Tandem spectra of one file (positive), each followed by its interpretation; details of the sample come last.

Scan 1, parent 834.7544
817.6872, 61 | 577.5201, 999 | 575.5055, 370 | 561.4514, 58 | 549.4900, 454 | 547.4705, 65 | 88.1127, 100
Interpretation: The ion is C52H100NO6+. Estimated probability 0.99. Elutes at 574 s.

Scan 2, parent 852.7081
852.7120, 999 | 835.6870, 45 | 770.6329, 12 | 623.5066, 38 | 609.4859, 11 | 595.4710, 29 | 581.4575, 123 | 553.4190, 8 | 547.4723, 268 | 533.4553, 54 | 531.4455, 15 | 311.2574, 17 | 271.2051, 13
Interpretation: triacylglycerol; TG 51:7; C54H90O6; [M+NH4]+. Elutes at 575 s.

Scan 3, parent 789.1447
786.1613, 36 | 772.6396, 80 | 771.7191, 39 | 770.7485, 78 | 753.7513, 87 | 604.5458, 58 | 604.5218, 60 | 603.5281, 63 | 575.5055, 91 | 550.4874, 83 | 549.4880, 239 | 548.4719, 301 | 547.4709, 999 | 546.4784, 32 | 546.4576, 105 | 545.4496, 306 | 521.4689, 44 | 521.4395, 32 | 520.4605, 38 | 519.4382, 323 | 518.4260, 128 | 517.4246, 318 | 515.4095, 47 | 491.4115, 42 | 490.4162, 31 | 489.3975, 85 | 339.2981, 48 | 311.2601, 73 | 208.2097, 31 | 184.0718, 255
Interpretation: Not annotated. Elutes at 575 s.

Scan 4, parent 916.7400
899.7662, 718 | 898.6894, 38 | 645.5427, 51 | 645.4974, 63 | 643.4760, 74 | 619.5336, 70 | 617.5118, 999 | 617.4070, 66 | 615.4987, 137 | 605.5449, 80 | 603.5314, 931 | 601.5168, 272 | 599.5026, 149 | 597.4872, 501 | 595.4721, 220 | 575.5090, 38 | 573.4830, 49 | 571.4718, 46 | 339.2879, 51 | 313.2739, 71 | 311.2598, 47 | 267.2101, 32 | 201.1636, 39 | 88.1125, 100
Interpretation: Lipid: TG 56:10 (C59H94O6, [M+NH4]+). Only the total of carbons and double bonds is known. Elutes at 585 s.

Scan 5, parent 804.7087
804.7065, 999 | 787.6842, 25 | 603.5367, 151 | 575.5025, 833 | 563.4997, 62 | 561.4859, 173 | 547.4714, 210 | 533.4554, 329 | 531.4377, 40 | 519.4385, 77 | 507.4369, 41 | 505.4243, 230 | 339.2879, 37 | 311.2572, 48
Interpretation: [M+NH4]+ of TG 47:3, C50H90O6 (rule-based lipid annotation). Elutes at 588 s.

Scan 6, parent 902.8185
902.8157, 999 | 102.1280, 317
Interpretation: The ion is C57H108NO6+. Likely class: Glycerolipids. Estimated probability 0.98. Elutes at 595 s.

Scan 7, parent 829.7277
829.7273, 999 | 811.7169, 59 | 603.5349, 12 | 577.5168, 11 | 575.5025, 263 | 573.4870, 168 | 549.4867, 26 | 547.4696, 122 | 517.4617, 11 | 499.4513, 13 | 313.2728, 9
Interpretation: Ion C53H97O6+, likely [M+H]+ of C53H96O6; structure open. Estimated probability 0.98. Elutes at 608 s.

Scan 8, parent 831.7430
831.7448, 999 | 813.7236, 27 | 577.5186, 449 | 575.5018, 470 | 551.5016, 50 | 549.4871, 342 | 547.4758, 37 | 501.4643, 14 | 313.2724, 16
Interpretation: Ion C53H99O6+, likely [M+H]+ of C53H98O6; structure open. Likely class: Glycerolipids. Estimated probability 0.95. Elutes at 620 s.

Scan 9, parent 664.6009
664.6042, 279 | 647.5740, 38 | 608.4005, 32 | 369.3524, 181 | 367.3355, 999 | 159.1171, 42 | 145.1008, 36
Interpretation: Ion C45H78NO2+, likely [M+NH4]+ of C45H74O2; structure open. Estimated probability 0.96. Elutes at 630 s.
Ranked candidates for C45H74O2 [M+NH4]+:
  30% CCCCCC=CCC=CCCCCCCCC(=O)OC1CCC2(C)C(=CCC3C2CCC2(C)C(C(C)CCC=C(C)C)CCC32)C1
  4% C=C1CCC(OC(=O)CCCCCCCC=CCC=CCCCCC)CC1=CC=C1CCCC2(C)C1CCC2C(C)CCCC(C)C
  66% none of these

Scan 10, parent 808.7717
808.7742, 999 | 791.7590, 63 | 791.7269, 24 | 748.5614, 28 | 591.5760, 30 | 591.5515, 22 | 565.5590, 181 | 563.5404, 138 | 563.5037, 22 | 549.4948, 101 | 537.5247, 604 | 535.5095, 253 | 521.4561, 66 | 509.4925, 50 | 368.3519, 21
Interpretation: Ion C51H102NO5+, likely [M+NH4]+ of C51H98O5; structure open. Likely class: Glycerolipids. Estimated probability 0.95. Elutes at 643 s.

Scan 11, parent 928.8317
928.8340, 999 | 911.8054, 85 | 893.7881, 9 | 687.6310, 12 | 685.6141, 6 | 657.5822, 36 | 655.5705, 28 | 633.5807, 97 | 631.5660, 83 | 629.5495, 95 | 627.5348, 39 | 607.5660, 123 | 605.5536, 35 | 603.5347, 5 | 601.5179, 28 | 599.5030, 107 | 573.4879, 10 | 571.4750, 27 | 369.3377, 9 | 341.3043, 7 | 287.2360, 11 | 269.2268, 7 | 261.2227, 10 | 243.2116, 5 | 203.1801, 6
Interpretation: The ion is C59H110NO6+. Estimated probability 1.00. Elutes at 645 s.

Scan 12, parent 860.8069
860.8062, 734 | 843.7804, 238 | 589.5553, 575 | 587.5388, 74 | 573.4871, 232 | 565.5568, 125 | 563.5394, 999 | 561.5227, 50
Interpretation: Ion C55H106NO5+, likely [M+NH4]+ of C55H102O5; structure open. Estimated probability 0.99. Elutes at 647 s.

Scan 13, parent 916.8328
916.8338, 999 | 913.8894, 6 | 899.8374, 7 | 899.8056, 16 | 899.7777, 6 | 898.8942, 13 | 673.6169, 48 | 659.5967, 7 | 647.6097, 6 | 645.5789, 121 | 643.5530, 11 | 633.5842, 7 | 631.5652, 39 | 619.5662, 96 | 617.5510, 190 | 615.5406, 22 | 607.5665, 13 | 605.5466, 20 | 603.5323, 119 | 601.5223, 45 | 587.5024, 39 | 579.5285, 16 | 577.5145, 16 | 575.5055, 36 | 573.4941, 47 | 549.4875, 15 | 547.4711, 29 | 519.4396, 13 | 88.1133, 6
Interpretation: The ion is C58H110NO6+. Estimated probability 0.99. Elutes at 647 s.

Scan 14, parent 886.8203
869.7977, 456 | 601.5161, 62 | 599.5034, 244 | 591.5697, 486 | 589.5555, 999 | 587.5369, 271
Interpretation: Best ion formula, uncertain: C57H108NO5+. Elutes at 648 s.

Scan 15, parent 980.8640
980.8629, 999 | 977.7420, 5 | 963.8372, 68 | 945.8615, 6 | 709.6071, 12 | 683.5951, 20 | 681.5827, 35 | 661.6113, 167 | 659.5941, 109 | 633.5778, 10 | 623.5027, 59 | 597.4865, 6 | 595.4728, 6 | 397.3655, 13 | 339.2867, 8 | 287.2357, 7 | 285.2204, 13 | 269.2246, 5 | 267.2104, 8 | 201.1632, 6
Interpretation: [M+NH4]+ of TG 60:6, C63H110O6 (rule-based lipid annotation). Elutes at 652 s.

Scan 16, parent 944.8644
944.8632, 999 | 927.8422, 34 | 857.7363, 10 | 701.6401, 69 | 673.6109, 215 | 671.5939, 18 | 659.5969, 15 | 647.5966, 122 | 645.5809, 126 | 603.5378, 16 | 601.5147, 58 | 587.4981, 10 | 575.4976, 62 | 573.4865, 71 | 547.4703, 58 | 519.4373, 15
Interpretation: triacylglycerol; TG 57:3; C60H110O6; [M+NH4]+. Elutes at 659 s.

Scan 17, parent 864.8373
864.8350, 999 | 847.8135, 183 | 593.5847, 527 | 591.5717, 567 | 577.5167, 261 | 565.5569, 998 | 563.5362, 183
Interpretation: Best ion formula, uncertain: C55H110NO5+. Elutes at 671 s.

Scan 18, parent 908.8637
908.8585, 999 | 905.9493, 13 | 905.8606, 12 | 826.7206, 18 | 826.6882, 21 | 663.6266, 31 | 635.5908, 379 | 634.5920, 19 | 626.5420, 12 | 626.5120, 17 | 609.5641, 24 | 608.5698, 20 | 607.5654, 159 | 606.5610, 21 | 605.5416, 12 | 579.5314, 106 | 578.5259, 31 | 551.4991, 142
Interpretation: Lipid: TG 54:0 (C57H110O6, [M+NH4]+). Elutes at 676 s.

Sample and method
Species: Aedes albopictus
Study design: Aedes albopictus were reared under short-day (diapause-inducing) or long-day (diapause-averting) photoperiod. Eggs were snap-frozen 11 days after oviposition. The study compares metabolomic and lipidomic profiles of diapausing and non-diapausing eggs.
Material: eggs
Method: QTOF positive mode
Time: 11 days post-oviposition
Treatment: short day photoperiod (8h light:16h dark), diapause
Dataset: Metabolomics Workbench ST000722 - GNPS - Metabolomics of Diapause in Aedes albopictus
